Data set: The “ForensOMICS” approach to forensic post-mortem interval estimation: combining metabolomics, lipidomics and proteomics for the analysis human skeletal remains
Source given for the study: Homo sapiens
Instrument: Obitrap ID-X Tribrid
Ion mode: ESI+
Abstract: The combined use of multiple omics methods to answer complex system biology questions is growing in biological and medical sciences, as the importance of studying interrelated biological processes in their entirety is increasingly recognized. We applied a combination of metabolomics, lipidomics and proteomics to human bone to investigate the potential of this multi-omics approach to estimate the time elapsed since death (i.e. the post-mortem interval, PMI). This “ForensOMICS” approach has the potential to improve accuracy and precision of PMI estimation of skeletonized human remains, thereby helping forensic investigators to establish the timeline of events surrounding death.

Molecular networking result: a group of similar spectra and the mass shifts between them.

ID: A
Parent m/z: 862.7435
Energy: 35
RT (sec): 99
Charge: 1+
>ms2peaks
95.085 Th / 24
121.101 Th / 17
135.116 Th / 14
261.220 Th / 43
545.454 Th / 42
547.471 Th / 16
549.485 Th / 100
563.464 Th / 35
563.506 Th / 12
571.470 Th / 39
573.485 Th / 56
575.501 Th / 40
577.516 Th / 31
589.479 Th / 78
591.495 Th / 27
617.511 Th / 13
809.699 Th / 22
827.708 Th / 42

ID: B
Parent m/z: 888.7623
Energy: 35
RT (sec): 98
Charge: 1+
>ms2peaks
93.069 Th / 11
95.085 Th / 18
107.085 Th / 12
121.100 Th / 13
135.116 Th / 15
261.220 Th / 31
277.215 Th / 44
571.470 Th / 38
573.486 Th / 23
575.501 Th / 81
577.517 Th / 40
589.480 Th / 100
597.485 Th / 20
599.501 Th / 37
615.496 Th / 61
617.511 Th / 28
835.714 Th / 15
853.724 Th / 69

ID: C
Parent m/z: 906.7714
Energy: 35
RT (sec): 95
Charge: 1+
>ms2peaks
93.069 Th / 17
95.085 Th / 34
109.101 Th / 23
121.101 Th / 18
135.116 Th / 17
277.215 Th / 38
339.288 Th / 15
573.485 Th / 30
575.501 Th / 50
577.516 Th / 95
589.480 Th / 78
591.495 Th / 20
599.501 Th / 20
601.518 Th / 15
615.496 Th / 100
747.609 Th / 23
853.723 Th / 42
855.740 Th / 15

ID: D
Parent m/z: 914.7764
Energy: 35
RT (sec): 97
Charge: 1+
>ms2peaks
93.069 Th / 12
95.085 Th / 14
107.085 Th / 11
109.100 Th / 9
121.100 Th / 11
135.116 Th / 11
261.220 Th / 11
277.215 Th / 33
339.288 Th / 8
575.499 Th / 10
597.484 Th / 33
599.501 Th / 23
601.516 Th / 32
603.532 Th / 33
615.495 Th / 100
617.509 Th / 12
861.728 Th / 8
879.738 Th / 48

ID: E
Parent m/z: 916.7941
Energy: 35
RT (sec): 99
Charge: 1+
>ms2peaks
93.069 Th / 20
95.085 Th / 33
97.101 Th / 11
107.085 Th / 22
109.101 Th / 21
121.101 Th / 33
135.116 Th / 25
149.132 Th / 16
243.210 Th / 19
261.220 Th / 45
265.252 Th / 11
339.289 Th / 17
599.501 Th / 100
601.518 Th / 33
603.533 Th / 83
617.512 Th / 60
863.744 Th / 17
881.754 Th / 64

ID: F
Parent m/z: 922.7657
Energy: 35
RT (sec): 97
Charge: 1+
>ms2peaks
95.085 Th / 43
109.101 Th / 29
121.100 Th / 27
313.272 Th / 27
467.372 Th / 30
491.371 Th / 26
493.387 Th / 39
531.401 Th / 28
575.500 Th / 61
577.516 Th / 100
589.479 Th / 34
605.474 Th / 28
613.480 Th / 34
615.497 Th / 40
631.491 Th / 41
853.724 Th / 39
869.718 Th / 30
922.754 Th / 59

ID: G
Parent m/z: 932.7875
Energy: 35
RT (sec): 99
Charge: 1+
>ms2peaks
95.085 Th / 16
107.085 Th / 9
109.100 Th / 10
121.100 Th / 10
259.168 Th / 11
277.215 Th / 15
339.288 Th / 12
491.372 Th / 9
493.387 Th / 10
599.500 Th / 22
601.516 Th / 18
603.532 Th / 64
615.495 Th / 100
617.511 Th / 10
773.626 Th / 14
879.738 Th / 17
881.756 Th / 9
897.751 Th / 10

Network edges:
B to D: +26.014, +C2H2
D to E: +2.018, +H2
B to C: +18.009, +H2O
E to G: +15.993, +O
C to F: +15.994, +O
A to C: +44.028, +C2H4O

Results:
D: Best ion formula, uncertain: C57H104NO7+.
B: Ion C55H102NO7+, likely [M+NH4]+ of C55H98O7; structure open. Class: Glycerolipids.
E: [M+NH4]+ of C57H102O7. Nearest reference: TG 54:4;O; the fit is partial. Belongs to triacylglycerol.
C: Level 3: C55H100O8 | [M+NH4]+ | TG 52:3;O2 or isomer. Class: triacylglycerol.
G: E +O, so C57H102O8 as [M+NH4]+; structure inferred from the neighbour only. Suggests an extra oxygen (hydroxylated or oxidized form).
F: Propagated from C (+O): C55H100O9 as [M+NH4]+. Reads as an extra oxygen (hydroxylated or oxidized form).
A: Composition C53H100NO7+; not identified further. Class: Glycerolipids.
